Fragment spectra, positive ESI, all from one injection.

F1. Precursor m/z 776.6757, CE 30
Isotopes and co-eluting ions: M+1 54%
	505.4253 = 100 <C32H57O4+>
	95.0853 = 74 <C7H11+>
	81.0696 = 72 <C6H9+>
	121.1009 = 67 <C9H13+>
	83.0854 = 58 <C6H11+>
	69.0698 = 54 <C5H9+>
	67.0542 = 53 <C5H7+>
	135.1165 = 50 <C10H15+>
	109.1010 = 45 <C8H13+>
	491.4078 = 43 <C31H55O4+>
	533.4550 = 43 <C34H61O4+>
	561.4880 = 42 <C36H65O4+>
	97.1009 = 40 <C7H13+>
	519.4380 = 33 <C33H59O4+>
-> [M+NH4]+ of TG 45:3, C48H86O6 (rule-based lipid annotation). Retention 23.3 min.

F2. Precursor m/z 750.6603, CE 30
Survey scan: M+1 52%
	95.0855 = 100 <C7H11+>
	479.4095 = 99 <C30H55O4+>
	535.4705 = 95 <C34H63O4+>
	81.0698 = 90 <C6H9+>
	491.4079 = 73 <C31H55O4+>
	83.0855 = 71 <C6H11+>
	121.1008 = 65 <C9H13+>
	57.0700 = 64 <C4H9+>
	69.0698 = 58 <C5H9+>
	71.0854 = 55 <C5H11+>
	109.1008 = 53 <C8H13+>
	477.3900 = 52
	135.1164 = 49 <C10H15+>
	67.0541 = 46 <C5H7+>
-> Ion formula C46H88NO6+; adduct and structure open. Class: Glycerolipids. Retention 23.3 min.

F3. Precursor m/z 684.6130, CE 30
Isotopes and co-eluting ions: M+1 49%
	383.3138 = 100 <C23H43O4+>
	411.3449 = 81 <C25H47O4+>
	57.0699 = 48 <C4H9+>
	579.5323 = 42 <C37H71O4+>
	95.0856 = 42 <C7H11+>
	71.0489 = 38 <C4H7O+>
	85.1010 = 30 <C6H13+>
	109.1010 = 30 <C8H13+>
	71.0855 = 27 <C5H11+>
	83.0854 = 24 <C6H11+>
	92.0084 = 24
	81.0696 = 23 <C6H9+>
	97.1010 = 18 <C7H13+>
	397.3299 = 18 <C24H45O4+>
-> Likely formula C41H78O6 ([M+NH4]+, ion C41H82NO6+). Class: Glycerolipids. Retention 23.3 min.

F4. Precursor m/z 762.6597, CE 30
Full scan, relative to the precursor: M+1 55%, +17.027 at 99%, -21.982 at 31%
	95.0855 = 100 <C7H11+>
	549.4827 = 85
	81.0696 = 74 <C6H9+>
	57.0697 = 48 <C4H9+>
	92.0112 = 43
	83.0854 = 43 <C6H11+>
	491.4112 = 41
	67.0541 = 40 <C5H7+>
	489.3926 = 36 <C31H53O4+>
	123.1159 = 34 <C9H15+>
	69.0697 = 33 <C5H9+>
	135.1171 = 33 <C10H15+>
	109.1009 = 32 <C8H13+>
	93.0698 = 29 <C7H9+>
-> Ion formula probably C47H88NO6+. Retention 23.3 min.

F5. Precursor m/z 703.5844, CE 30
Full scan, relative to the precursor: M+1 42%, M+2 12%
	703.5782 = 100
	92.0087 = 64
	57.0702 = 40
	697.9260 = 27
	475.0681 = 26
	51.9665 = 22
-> Unassigned. Retention 23.3 min.

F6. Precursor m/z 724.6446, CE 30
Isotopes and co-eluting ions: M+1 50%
	451.3786 = 100
	95.0852 = 99 <C7H11+>
	57.0699 = 97 <C4H9+>
	71.0853 = 82 <C5H11+>
	81.0695 = 65 <C6H9+>
	85.1010 = 61 <C6H13+>
	425.3599 = 50
	109.1008 = 47 <C8H13+>
	83.0852 = 46 <C6H11+>
	69.0698 = 40 <C5H9+>
	67.0542 = 38 <C5H7+>
	453.3934 = 36 <C28H53O4+>
	437.3631 = 36
	465.3932 = 35 <C29H53O4+>
-> Lipid: TG 41:1 (C44H82O6, [M+NH4]+). Retention 23.4 min.

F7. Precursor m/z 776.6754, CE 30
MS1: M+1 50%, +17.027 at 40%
	95.0852 = 100 <C7H11+>
	81.0696 = 98 <C6H9+>
	121.1010 = 71 <C9H13+>
	505.4254 = 70 <C32H57O4+>
	69.0698 = 66 <C5H9+>
	83.0854 = 62 <C6H11+>
	135.1166 = 57 <C10H15+>
	67.0542 = 56 <C5H7+>
	109.1009 = 51 <C8H13+>
	57.0699 = 49 <C4H9+>
	533.4584 = 47
	97.1008 = 41 <C7H13+>
	93.0696 = 36 <C7H9+>
	519.4374 = 33
-> Level 3: TG 45:3 | C48H86O6 | [M+NH4]+. Retention 23.4 min.

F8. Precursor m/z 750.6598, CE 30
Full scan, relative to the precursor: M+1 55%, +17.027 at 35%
	95.0853 = 100 <C7H11+>
	477.3934 = 81 <C30H53O4+>
	81.0698 = 76 <C6H9+>
	479.4099 = 68
	83.0852 = 66 <C6H11+>
	135.1167 = 65 <C10H15+>
	549.4875 = 58 <C35H65O4+>
	57.0700 = 58 <C4H9+>
	563.5037 = 57 <C36H67O4+>
	71.0855 = 56 <C5H11+>
	69.0698 = 56 <C5H9+>
	109.1010 = 54 <C8H13+>
	121.1008 = 51 <C9H13+>
	97.1011 = 50 <C7H13+>
-> Ion formula C46H88NO6+; adduct and structure open. Class: Glycerolipids. Retention 23.4 min.

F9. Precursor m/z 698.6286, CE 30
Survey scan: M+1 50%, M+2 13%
	425.3616 = 100 <C26H49O4+>
	71.0854 = 61 <C5H11+>
	411.3462 = 59 <C25H47O4+>
	57.0700 = 49 <C4H9+>
	99.0798 = 45 <C6H11O+>
	565.5187 = 44 <C36H69O4+>
	95.0852 = 32 <C7H11+>
	85.1009 = 31 <C6H13+>
	81.0696 = 23 <C6H9+>
	92.0118 = 23
	397.3300 = 23 <C24H45O4+>
	109.1009 = 22 <C8H13+>
	83.0854 = 20 <C6H11+>
	551.5018 = 19 <C35H67O4+>
-> triacylglycerol; TG 39:0; C42H80O6; [M+NH4]+. Retention 23.4 min.

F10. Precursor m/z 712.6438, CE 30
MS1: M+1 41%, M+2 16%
	467.4096 = 100 <C29H55O4+>
	495.4400 = 65 <C31H59O4+>
	95.0851 = 56 <C7H11+>
	57.0699 = 53 <C4H9+>
	71.0852 = 51 <C5H11+>
	85.1009 = 33 <C6H13+>
	109.1008 = 29 <C8H13+>
	453.3921 = 24 <C28H53O4+>
	81.0696 = 22 <C6H9+>
	83.0854 = 18 <C6H11+>
	439.3743 = 17
	211.2061 = 16 <C14H27O+>
	69.0697 = 15 <C5H9+>
	183.1745 = 14 <C12H23O+>
-> Lipid: TG 40:0 (C43H82O6, [M+NH4]+). Retention 23.5 min.

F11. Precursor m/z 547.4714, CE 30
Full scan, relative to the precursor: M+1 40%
	95.0851 = 100 <C7H11+>
	547.4703 = 98 <C35H63O4+ (precursor)>
	69.0698 = 88 <C5H9+>
	81.0695 = 87 <C6H9+>
	83.0855 = 75 <C6H11+>
	67.0541 = 68 <C5H7+>
	121.1009 = 59 <C9H13+>
	97.1010 = 55 <C7H13+>
	135.1164 = 52 <C10H15+>
	93.0695 = 44 <C7H9+>
	237.2208 = 41 <C16H29O+>
	55.0544 = 32 <C4H7+>
	107.0855 = 31 <C8H11+>
	109.1009 = 27 <C8H13+>
-> Ion formula C35H63O4+; adduct and structure open. Class: Glycerolipids. Retention 23.5 min.

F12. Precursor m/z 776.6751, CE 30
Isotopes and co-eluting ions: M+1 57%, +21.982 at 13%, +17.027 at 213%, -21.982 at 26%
	95.0852 = 100 <C7H11+>
	81.0695 = 80 <C6H9+>
	535.4741 = 75
	507.4396 = 64 <C32H59O4+>
	109.1006 = 58 <C8H13+>
	71.0854 = 53 <C5H11+>
	67.0542 = 49 <C5H7+>
	57.0699 = 47 <C4H9+>
	83.0854 = 47 <C6H11+>
	69.0698 = 42 <C5H9+>
	123.1164 = 40 <C9H15+>
	505.4242 = 38 <C32H57O4+>
	121.1009 = 37 <C9H13+>
	97.1010 = 33 <C7H13+>
-> triacylglycerol; TG 45:3; C48H86O6; [M+NH4]+. Retention 23.6 min.

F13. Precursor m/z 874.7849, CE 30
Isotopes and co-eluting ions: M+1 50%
	102.1274 = 100
	85.1010 = 7 <C6H13+>
	92.0094 = 6
-> Ion formula C55H104NO6+; adduct and structure open. Class: Glycerolipids. Retention 23.6 min.

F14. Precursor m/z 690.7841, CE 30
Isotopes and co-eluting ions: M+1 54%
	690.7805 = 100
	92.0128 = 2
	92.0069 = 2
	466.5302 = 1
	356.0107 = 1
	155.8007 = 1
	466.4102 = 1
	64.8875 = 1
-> No annotation. Retention 23.6 min.

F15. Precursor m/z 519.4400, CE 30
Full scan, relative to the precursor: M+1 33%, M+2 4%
	81.0696 = 100 <C6H9+>
	121.1010 = 93 <C9H13+>
	519.4386 = 89 <C33H59O4+ (precursor)>
	109.1008 = 89 <C8H13+>
	69.0697 = 88 <C5H9+>
	95.0855 = 85 <C7H11+>
	83.0852 = 70 <C6H11+>
	135.1166 = 61 <C10H15+>
	92.0079 = 43
	97.1009 = 41 <C7H13+>
	57.0699 = 39 <C4H9+>
	55.0545 = 32 <C4H7+>
	67.0542 = 32 <C5H7+>
	440.1986 = 32
-> Ion formula C33H59O4+; adduct and structure open. Class: Glycerolipids. Possibly formed in the source. Retention 23.6 min.

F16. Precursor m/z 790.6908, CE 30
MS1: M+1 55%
	519.4394 = 100 <C33H59O4+>
	547.4713 = 55 <C35H63O4+>
	95.0852 = 48 <C7H11+>
	81.0696 = 43 <C6H9+>
	121.1008 = 42 <C9H13+>
	83.0852 = 35 <C6H11+>
	69.0698 = 29 <C5H9+>
	135.1165 = 29 <C10H15+>
	109.1008 = 27 <C8H13+>
	97.1009 = 24 <C7H13+>
	67.0542 = 22 <C5H7+>
	237.2205 = 17 <C16H29O+>
	491.4093 = 17 <C31H55O4+>
	311.2583 = 17 <C19H35O3+>
-> triacylglycerol; TG 46:3; C49H88O6; [M+NH4]+. Retention 23.6 min.

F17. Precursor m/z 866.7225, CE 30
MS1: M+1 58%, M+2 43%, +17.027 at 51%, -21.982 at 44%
	81.0698 = 100 <C6H9+>
	547.4703 = 85 <C35H63O4+>
	95.0856 = 79 <C7H11+>
	92.0107 = 75
	93.0701 = 67 <C7H9+>
	121.1012 = 67 <C9H13+>
	67.0544 = 58 <C5H7+>
	311.2581 = 56 <C19H35O3+>
	135.1168 = 52 <C10H15+>
	69.0699 = 51 <C5H9+>
	102.1275 = 50
	91.0540 = 49 <C7H7+>
	119.0859 = 48 <C9H11+>
	107.0855 = 46 <C8H11+>
-> Ion formula C55H96NO6+; adduct and structure open. Class: Glycerolipids. Retention 23.6 min.

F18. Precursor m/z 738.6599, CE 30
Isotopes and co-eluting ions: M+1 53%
	465.3936 = 100 <C29H53O4+>
	57.0700 = 90 <C4H9+>
	95.0855 = 77 <C7H11+>
	71.0855 = 54 <C5H11+>
	81.0697 = 54 <C6H9+>
	467.4095 = 48 <C29H55O4+>
	83.0854 = 45 <C6H11+>
	439.3764 = 45 <C27H51O4+>
	109.1008 = 45 <C8H13+>
	85.1010 = 39 <C6H13+>
	577.5186 = 37 <C37H69O4+>
	549.4843 = 31
	127.1117 = 29 <C8H15O+>
	67.0542 = 29 <C5H7+>
-> Lipid: TG 42:1 (C45H84O6, [M+NH4]+). Retention 23.6 min.

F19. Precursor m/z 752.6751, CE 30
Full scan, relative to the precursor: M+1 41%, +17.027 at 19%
	95.0852 = 100 <C7H11+>
	81.0697 = 67 <C6H9+>
	481.4197 = 62
	109.1005 = 58 <C8H13+>
	57.0700 = 43 <C4H9+>
	71.0852 = 41 <C5H11+>
	521.4540 = 37 <C33H61O4+>
	83.0854 = 36 <C6H11+>
	69.0698 = 35 <C5H9+>
	507.4356 = 31
	67.0540 = 30 <C5H7+>
	535.4722 = 29 <C34H63O4+>
	479.4052 = 26
	97.1010 = 26 <C7H13+>
-> Likely formula C46H86O6 ([M+NH4]+, ion C46H90NO6+). Class: Glycerolipids. Retention 23.6 min.

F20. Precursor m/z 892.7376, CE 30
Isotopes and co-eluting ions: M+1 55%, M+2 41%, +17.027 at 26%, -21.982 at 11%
	547.4722 = 100 <C35H63O4+>
	95.0854 = 86 <C7H11+>
	81.0695 = 68 <C6H9+>
	67.0540 = 63 <C5H7+>
	69.0697 = 55 <C5H9+>
	121.1009 = 55 <C9H13+>
	97.1009 = 42 <C7H13+>
	92.0119 = 39
	135.1165 = 39 <C10H15+>
	577.5164 = 37 <C37H69O4+>
	93.0695 = 35 <C7H9+>
	83.0854 = 35 <C6H11+>
	109.1013 = 34 <C8H13+>
	237.2209 = 32 <C16H29O+>
-> Ion formula C57H98NO6+; adduct and structure open. Class: Glycerolipids. Retention 23.7 min.

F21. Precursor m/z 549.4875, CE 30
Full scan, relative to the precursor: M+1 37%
	95.0855 = 100 <C7H11+>
	549.4870 = 78 <C35H65O4+ (precursor)>
	57.0700 = 72 <C4H9+>
	81.0695 = 66 <C6H9+>
	83.0851 = 62 <C6H11+>
	71.0855 = 61 <C5H11+>
	85.1010 = 50 <C6H13+>
	121.1014 = 49 <C9H13+>
	97.1009 = 45 <C7H13+>
	102.1278 = 45
	69.0697 = 43 <C5H9+>
	67.0544 = 39 <C5H7+>
	109.1009 = 36 <C8H13+>
	123.1164 = 31 <C9H15+>
-> Likely formula C35H66O5 ([M+H-H2O]+, ion C35H65O4+). Class: Glycerolipids. Retention 23.7 min.

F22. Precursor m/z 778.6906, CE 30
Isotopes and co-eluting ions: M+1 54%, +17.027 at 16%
	507.4362 = 100
	95.0851 = 60 <C7H11+>
	81.0695 = 56 <C6H9+>
	109.1009 = 42 <C8H13+>
	83.0852 = 38 <C6H11+>
	121.1010 = 38 <C9H13+>
	535.4742 = 32
	97.1010 = 31 <C7H13+>
	519.4398 = 29 <C33H59O4+>
	69.0698 = 28 <C5H9+>
	547.4676 = 27
	67.0540 = 24 <C5H7+>
	123.1165 = 20 <C9H15+>
	57.0700 = 20 <C4H9+>
-> triacylglycerol; TG 45:2; C48H88O6; [M+NH4]+. Only the total of carbons and double bonds is known. Retention 23.7 min.

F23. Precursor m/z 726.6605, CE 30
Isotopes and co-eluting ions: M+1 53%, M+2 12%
	57.0698 = 100 <C4H9+>
	481.4218 = 95
	95.0852 = 76 <C7H11+>
	92.0087 = 69
	453.3912 = 69 <C28H53O4+>
	71.0854 = 67 <C5H11+>
	81.0698 = 56 <C6H9+>
	85.1009 = 42 <C6H13+>
	109.1008 = 38 <C8H13+>
	97.1014 = 38 <C7H13+>
	492.2237 = 36
	89.0386 = 35 <C7H5+>
	162.0740 = 33
	340.2778 = 31
-> Ion formula probably C44H88NO6+. Retention 23.7 min.

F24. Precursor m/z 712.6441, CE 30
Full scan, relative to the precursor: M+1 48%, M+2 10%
	439.3773 = 100 <C27H51O4+>
	57.0701 = 62 <C4H9+>
	551.5024 = 39 <C35H67O4+>
	71.0853 = 34 <C5H11+>
	127.1115 = 29 <C8H15O+>
	95.0853 = 26 <C7H11+>
	85.1010 = 22 <C6H13+>
	109.1009 = 22 <C8H13+>
	81.0695 = 15 <C6H9+>
	239.2368 = 12 <C16H31O+>
	83.0855 = 11 <C6H11+>
	67.0541 = 11 <C5H7+>
	425.3582 = 10
	97.1007 = 9 <C7H13+>
-> [M+NH4]+ of TG 40:0, C43H82O6 (rule-based lipid annotation). Retention 23.7 min.

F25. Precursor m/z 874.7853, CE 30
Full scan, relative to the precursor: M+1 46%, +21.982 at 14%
	102.1274 = 100
	88.1120 = 25
	74.0963 = 10
	308.2930 = 7 <C20H38NO+>
	85.1013 = 6 <C6H13+>
	493.7379 = 4
	629.3027 = 4
	457.5547 = 4
	165.1004 = 4
	185.0702 = 3
	550.3673 = 3
	336.2595 = 3
	143.8764 = 3
-> Ion formula C55H104NO6+; adduct and structure open. Class: Glycerolipids. Retention 23.7 min.

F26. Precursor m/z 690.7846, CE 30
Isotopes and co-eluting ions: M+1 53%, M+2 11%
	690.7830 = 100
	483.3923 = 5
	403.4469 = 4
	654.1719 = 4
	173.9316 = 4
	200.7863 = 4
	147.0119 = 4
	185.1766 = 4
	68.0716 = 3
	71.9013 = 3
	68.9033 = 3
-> No confident match or formula. Retention 23.7 min.

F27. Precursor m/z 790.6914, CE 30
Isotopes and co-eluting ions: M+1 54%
	81.0695 = 100 <C6H9+>
	519.4394 = 96 <C33H59O4+>
	95.0852 = 87 <C7H11+>
	547.4714 = 79 <C35H63O4+>
	83.0853 = 63 <C6H11+>
	121.1010 = 61 <C9H13+>
	109.1009 = 59 <C8H13+>
	521.4562 = 52 <C33H61O4+>
	67.0542 = 50 <C5H7+>
	135.1165 = 49 <C10H15+>
	69.0698 = 47 <C5H9+>
	97.1009 = 44 <C7H13+>
	93.0695 = 30 <C7H9+>
	123.1164 = 30 <C9H15+>
-> [M+NH4]+ of TG 46:3, C49H88O6 (rule-based lipid annotation). Retention 23.7 min.

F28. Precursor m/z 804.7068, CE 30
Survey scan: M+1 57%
	533.4570 = 100
	547.4700 = 45 <C35H63O4+>
	81.0695 = 29 <C6H9+>
	121.1008 = 26 <C9H13+>
	83.0854 = 25 <C6H11+>
	95.0852 = 25 <C7H11+>
	135.1164 = 22 <C10H15+>
	69.0698 = 22 <C5H9+>
	67.0541 = 19 <C5H7+>
	97.1009 = 17 <C7H13+>
	237.2204 = 15 <C16H29O+>
	109.1008 = 14 <C8H13+>
	123.1163 = 12 <C9H15+>
	111.1168 = 10 <C8H15+>
-> triacylglycerol; TG 47:3; C50H90O6; [M+NH4]+. Retention 23.7 min.

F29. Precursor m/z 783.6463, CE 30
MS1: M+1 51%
	783.6459 = 100 <C48H88NaO6+ (precursor)>
	529.4202 = 29 <C32H58NaO4+>
	507.4380 = 26
	95.0850 = 22 <C7H11+>
	81.0694 = 20 <C6H9+>
	92.0106 = 17
	69.0697 = 15 <C5H9+>
	57.0700 = 12 <C4H9+>
	83.0854 = 12 <C6H11+>
	71.0853 = 11 <C5H11+>
	97.1010 = 10 <C7H13+>
	109.1009 = 10 <C8H13+>
	121.1005 = 9 <C9H13+>
	67.0541 = 9 <C5H7+>
-> Likely formula C48H88O6 ([M+Na]+, ion C48H88NaO6+). Class: Glycerolipids. Retention 23.7 min.

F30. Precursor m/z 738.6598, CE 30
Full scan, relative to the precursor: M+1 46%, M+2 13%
	465.3936 = 100 <C29H53O4+>
	95.0852 = 49 <C7H11+>
	57.0699 = 47 <C4H9+>
	71.0853 = 46 <C5H11+>
	551.5031 = 45 <C35H67O4+>
	81.0695 = 35 <C6H9+>
	83.0854 = 26 <C6H11+>
	109.1008 = 26 <C8H13+>
	85.1010 = 25 <C6H13+>
	135.1164 = 24 <C10H15+>
	69.0698 = 24 <C5H9+>
	523.4701 = 23 <C33H63O4+>
	67.0541 = 22 <C5H7+>
	93.0696 = 16 <C7H9+>
-> triacylglycerol; TG 42:1; C45H84O6; [M+NH4]+. Retention 23.7 min.

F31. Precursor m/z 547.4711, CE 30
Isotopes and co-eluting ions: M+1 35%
	81.0694 = 100 <C6H9+>
	95.0852 = 93 <C7H11+>
	69.0698 = 81 <C5H9+>
	547.4722 = 74 <C35H63O4+ (precursor)>
	83.0852 = 72 <C6H11+>
	67.0541 = 58 <C5H7+>
	121.1011 = 53 <C9H13+>
	135.1165 = 53 <C10H15+>
	97.1010 = 48 <C7H13+>
	55.0544 = 43 <C4H7+>
	57.0699 = 31 <C4H9+>
	149.1324 = 30 <C11H17+>
	109.1009 = 30 <C8H13+>
	237.2207 = 28 <C16H29O+>
-> Ion formula C35H63O4+; adduct and structure open. Class: Glycerolipids. Retention 23.8 min.

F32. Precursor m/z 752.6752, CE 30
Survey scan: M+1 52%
	95.0852 = 100 <C7H11+>
	481.4225 = 94 <C30H57O4+>
	535.4701 = 82 <C34H63O4+>
	493.4232 = 78 <C31H57O4+>
	57.0699 = 76 <C4H9+>
	507.4398 = 70 <C32H59O4+>
	81.0695 = 68 <C6H9+>
	71.0854 = 60 <C5H11+>
	109.1008 = 57 <C8H13+>
	85.1009 = 47 <C6H13+>
	69.0698 = 41 <C5H9+>
	83.0854 = 41 <C6H11+>
	97.1009 = 38 <C7H13+>
	67.0541 = 36 <C5H7+>
-> triacylglycerol; TG 43:1; C46H86O6; [M+NH4]+. Retention 23.8 min.

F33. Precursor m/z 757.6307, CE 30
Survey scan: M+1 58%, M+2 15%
	757.6257 = 100 <C46H86NaO6+ (precursor)>
	95.0855 = 32 <C7H11+>
	92.0090 = 25
	109.1009 = 20 <C8H13+>
	481.4222 = 18 <C28H58NaO4+>
	81.0698 = 17 <C6H9+>
	57.0699 = 17 <C4H9+>
	83.0854 = 15 <C6H11+>
	97.1009 = 15 <C7H13+>
	85.1009 = 14 <C6H13+>
	557.4509 = 12 <C34H62NaO4+>
	503.4065 = 11 <C30H56NaO4+>
	697.1865 = 11
	71.0855 = 11 <C5H11+>
-> Ion formula probably C46H86NaO6+. Retention 23.8 min.

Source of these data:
Sample origin: Mus musculus
Acquired on: Thermo Q Exactive Orbitrap
This injection: time: 96 h; material: differentiated adipocytes (cultured cells); dose: 100 uM; genotype: wild type; strain: 3T3-L1; treatment: odd-chain fatty acid mix (FA 15:0, FA 17:0)
Study: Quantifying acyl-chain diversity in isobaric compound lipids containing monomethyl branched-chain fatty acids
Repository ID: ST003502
